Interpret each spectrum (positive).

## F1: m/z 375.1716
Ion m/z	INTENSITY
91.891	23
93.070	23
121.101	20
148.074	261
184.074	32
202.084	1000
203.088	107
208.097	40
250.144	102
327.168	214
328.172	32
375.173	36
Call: No confident match or formula. Observed at 3.8 min.

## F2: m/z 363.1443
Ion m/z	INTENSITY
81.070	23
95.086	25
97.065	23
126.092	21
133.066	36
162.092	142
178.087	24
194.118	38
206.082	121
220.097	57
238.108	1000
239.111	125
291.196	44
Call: Unknown. Observed at 3.5 min.

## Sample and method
Species: Homo sapiens
Mass spectrometer: Q Exactive
Preparation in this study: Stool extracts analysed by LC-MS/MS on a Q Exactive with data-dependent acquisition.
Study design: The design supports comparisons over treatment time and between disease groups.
Sample metadata: clinical group: inflammatory bowel disease; time: week 4; material: feces
Dataset: Untargeted Metabolomics Samples UCSD
